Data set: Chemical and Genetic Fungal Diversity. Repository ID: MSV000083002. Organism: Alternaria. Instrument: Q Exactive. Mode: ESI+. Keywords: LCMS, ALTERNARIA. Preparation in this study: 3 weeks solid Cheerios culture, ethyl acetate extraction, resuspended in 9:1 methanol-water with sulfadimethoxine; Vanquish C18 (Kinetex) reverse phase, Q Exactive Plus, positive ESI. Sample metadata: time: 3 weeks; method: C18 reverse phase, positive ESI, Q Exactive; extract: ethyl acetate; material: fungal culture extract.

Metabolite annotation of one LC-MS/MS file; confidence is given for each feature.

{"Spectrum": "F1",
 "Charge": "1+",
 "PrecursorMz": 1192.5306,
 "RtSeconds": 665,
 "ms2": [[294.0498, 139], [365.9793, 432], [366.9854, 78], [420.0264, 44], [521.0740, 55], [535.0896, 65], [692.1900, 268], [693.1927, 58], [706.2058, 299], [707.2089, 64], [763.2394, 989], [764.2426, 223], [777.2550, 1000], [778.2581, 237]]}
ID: No annotation.

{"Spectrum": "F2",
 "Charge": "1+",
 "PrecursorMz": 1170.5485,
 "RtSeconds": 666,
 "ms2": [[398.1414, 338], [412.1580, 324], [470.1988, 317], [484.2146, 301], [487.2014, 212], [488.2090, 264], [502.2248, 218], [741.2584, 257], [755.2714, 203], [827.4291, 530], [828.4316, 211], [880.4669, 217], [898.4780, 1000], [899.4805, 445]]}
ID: Not annotated.

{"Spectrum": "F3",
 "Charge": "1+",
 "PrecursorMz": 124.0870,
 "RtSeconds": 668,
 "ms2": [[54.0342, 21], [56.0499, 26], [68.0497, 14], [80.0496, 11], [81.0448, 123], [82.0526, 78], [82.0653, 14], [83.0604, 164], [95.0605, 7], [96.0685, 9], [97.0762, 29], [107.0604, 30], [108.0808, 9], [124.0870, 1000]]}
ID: The ion is C6H10N3+.
Assigned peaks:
  124.0870: C6H10N3+ precursor
  107.0604: C6H7N2+ loss of NH3
  97.0762: C5H9N2+ loss of HCN
  95.0605: C5H7N2+ loss of CH3N
  83.0604: C4H7N2+ loss of C2H3N
  82.0653: C5H8N+ loss of CH2N2
  81.0448: C4H5N2+ loss of C2H5N
  80.0496: C5H6N+ loss of CH4N2
  68.0497: C4H6N+ loss of C2H4N2
  56.0499: C3H6N+ loss of C3H4N2
  54.0342: C3H4N+ loss of C3H6N2

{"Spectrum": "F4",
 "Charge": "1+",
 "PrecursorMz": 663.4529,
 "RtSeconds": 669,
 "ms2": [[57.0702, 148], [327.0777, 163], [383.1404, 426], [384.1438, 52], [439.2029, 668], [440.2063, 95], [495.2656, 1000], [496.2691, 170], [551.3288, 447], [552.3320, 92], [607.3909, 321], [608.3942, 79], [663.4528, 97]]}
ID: [M+H]+ of Tris(2,4-di-tert-butylphenyl)phosphate (C42H63O4P); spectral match. CC(C)(C)c1ccc(OP(=O)(Oc2ccc(C(C)(C)C)cc2C(C)(C)C)Oc2ccc(C(C)(C)C)cc2C(C)(C)C)c(C(C)(C)C)c1. (Organic acids and derivatives / Organic phosphoric acids and derivatives).
Assigned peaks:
  663.4528: C42H64O4P+ precursor
  607.3909: C38H56O4P+ loss of C4H8
  551.3288: C34H48O4P+ loss of C8H16
  495.2656: C30H40O4P+ loss of C12H24
  439.2029: C26H32O4P+
  383.1404: C22H24O4P+
  327.0777: C18H16O4P+

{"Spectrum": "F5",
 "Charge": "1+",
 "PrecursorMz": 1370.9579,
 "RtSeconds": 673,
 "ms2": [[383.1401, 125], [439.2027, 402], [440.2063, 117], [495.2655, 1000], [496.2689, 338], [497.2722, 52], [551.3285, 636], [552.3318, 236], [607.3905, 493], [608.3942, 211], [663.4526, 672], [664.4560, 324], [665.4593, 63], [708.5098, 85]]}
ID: No annotation.

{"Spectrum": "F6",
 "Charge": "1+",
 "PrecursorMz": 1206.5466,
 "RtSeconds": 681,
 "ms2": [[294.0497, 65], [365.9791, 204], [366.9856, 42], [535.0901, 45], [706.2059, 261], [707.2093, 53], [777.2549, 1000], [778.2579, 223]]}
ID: Not annotated.

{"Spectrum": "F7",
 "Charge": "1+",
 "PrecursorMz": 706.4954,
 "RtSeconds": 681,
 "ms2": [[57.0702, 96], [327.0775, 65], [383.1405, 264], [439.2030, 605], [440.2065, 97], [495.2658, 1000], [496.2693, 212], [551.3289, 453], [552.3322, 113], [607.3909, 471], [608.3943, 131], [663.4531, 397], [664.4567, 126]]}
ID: Unknown.

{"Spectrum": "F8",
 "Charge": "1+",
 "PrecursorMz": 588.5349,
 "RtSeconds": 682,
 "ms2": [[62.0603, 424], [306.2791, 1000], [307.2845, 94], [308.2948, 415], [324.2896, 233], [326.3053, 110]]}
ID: C38H70NO3+; most likely C38H69NO3 as [M+H]+. No structure assigned. Likely class: Fatty Acyls.
Assigned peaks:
  326.3053: C20H40NO2+
  324.2896: C20H38NO2+
  308.2948: C20H38NO+
  306.2791: C20H36NO+
  62.0603: C2H8NO+
Possible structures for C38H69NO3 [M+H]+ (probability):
  CCCCCC=CCC=CCCCCCCCC(=O)NCCOC(=O)CCCCCCCC=CCCCCCCCC (in silico) 0.19
  not listed 0.81
